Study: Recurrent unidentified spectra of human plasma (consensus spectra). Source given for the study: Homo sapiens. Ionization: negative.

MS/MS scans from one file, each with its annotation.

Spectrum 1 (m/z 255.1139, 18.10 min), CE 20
95.050,122[C6H7O- (loss of C9H8N2O)]  134.061,109[C8H8NO- (loss of C7H7NO)]
159.056,468[C9H7N2O- (loss of C6H8O)]  186.929,316
208.970,156  212.108,1638[C14H14NO- (loss of HNCO)]
213.111,234  219.845,161
226.074,646[C13H10N2O2-•]  227.118,116[C14H15N2O- (loss of CO)]
239.082,162[C14H11N2O2- (loss of CH4)]  240.090,1810[C14H12N2O2-•]
241.094,229  255.113,10000[precursor]
-> Ion formula C15H15N2O2-; adduct and structure open.

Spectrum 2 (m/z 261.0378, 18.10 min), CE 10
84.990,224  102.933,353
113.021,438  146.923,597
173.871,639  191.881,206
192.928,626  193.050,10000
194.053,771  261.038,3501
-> Unknown.

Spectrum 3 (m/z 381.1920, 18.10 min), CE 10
115.039,363[C5H7O3-]  129.055,725[C6H9O3-]
145.050,377[C6H9O4-]  174.956,54
179.071,847[C10H11O3-]  183.066,894[C9H11O4- (loss of C11H18O3)]
201.037,401  201.076,437[C9H13O5- (loss of C11H16O2)]
219.102,664[C13H15O3- (loss of C7H14O4)]  233.117,258[C14H17O3- (loss of C6H12O4)]
237.113,1492[C13H17O4- (loss of C7H12O3)]  327.159,75[C20H23O4- (loss of 3 H2O)]
363.181,592[C20H27O6- (loss of H2O)]  381.191,10000[precursor]
-> Likely formula C20H30O7 ([M-H]-, ion C20H29O7-).
Possible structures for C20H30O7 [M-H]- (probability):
- 5,14,15-trihydroxyicosa-6,8,10,12-tetraenedioic acid, O=C(O)CCCCC(O)C(O)C=CC=CC=CC=CC(O)CCCC(=O)O, p=0.09
- O=C(O)CCCC=CCC1C(O)CC(=O)C1C=CC(O)CCCCC(=O)O (in silico), p=0.06
- not listed, p=0.85

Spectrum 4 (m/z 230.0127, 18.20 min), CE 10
79.957,175  150.056,519[C8H8NO2- (loss of SO3)]
184.950,214  185.884,97
185.962,87  230.012,10000[precursor]
-> Likely formula C8H9NO5S ([M-H]-, ion C8H8NO5S-).
Possible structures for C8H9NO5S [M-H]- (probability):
- Paracetamol sulfate, CC(=O)Nc1ccc(OS(=O)(=O)O)cc1, p=0.32
- 3-acetamido-5-hydroxybenzenesulfonic acid, CC(=O)Nc1cc(O)cc(S(=O)(=O)O)c1, p=0.03
- not listed, p=0.65

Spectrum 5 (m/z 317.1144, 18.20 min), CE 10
112.985,1348  136.040,891[C7H6NO2- (loss of C9H11NO3)]
136.077,903[C8H10NO- (loss of C8H7NO4)]  138.056,594[C7H8NO2- (loss of C9H9NO3)]
180.973,358  230.118,1144[C14H16NO2- (loss of C2HNO3)]
248.960,499  255.114,6060[C15H15N2O2- (loss of CH2O3)]
256.117,671  273.124,10000[C15H17N2O3- (loss of CO2)]
274.108,347  274.127,1250
299.103,525[C16H15N2O4- (loss of H2O)]  317.114,9663[precursor]
-> Ion formula C16H17N2O5-; adduct and structure open.

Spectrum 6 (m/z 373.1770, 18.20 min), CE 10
132.045,216[C8H6NO-]  174.956,62
196.134,914[C11H18NO2- (loss of C9H7NO3)]  228.124,211[C11H18NO4- (loss of C9H7NO)]
240.123,116[C12H18NO4- (loss of C8H7NO)]  304.914,1959
329.187,2223[C19H25N2O3- (loss of CO2)]  330.190,339
373.176,10000[precursor]
-> Likely formula C20H26N2O5 ([M-H]-, ion C20H25N2O5-).

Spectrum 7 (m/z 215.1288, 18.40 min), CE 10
59.014,908[C2H3O2- (loss of C9H16O2)]  125.872,256
127.869,173  137.097,130[C9H13O- (loss of C2H6O3)]
146.982,232  155.107,409[C9H15O2- (loss of C2H4O2)]
171.102,101[C9H15O3- (loss of C2H4O)]  178.920,103
215.128,10000[precursor]
-> Ion formula C11H19O4-; adduct and structure open.

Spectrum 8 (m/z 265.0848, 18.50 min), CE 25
78.959,3728[O3P- (loss of C10H18O3)]  96.970,10000[H2O4P- (loss of C10H16O2)]
126.905,267  135.902,268
196.868,249  219.845,2981
247.073,311  265.084,2917[precursor]
-> Likely formula C10H19O6P ([M-H]-, ion C10H18O6P-).

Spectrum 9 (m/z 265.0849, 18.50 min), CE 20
78.959,3159[O3P- (loss of C10H18O3)]  96.970,9575[H2O4P- (loss of C10H16O2)]
126.905,458  196.870,322
219.845,4785  265.085,10000[precursor]
-> Likely formula C10H19O6P ([M-H]-, ion C10H18O6P-).

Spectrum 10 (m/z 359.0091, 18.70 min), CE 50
93.035,1489[C6H5O-]  137.024,1643[C7H5O3-]
167.003,204  192.982,831[C5H7O4P2- (loss of C8H6O4)]
194.997,364  243.034,10000[C10H13O3P2- (loss of C3O5)]
244.037,969  269.013,964[C11H11O4P2- (loss of C2H2O4)]
-> Level 4: C13H13O8P2-.

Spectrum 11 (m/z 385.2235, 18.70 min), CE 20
95.050,454[C6H7O-]  109.066,1360[C7H9O-]
112.985,1583  115.040,2480[C5H7O3-]
137.024,615[C7H5O3-]  145.050,443[C6H9O4-]
149.097,349[C10H13O-]  153.055,903[C8H9O3-]
181.087,901[C10H13O3-]  199.097,2356[C10H15O4- (loss of C10H18O3)]
229.108,1119[C11H17O5- (loss of C9H16O2)]  267.123,531[C14H19O5- (loss of C6H14O2)]
367.212,595[C20H31O6- (loss of H2O)]  385.223,10000[precursor]
-> Likely formula C20H34O7 ([M-H]-, ion C20H33O7-).

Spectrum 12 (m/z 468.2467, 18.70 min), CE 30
96.009,980[C4H2NO2-]  98.024,1761[C4H4NO2-]
130.087,1471[C6H12NO2-]  152.995,742
166.087,606[C9H12NO2-]  183.113,566[C9H15N2O2-]
209.093,1376[C10H13N2O3-]  210.077,734[C10H12NO4-]
222.124,1826[C11H16N3O2-]  227.103,2732[C10H15N2O4-]
240.135,10000[C11H18N3O3-]  241.138,710
337.152,462[C15H21N4O5- (loss of C6H13NO2)]  468.246,770[precursor]
-> Ion formula C21H34N5O7-; adduct and structure open.
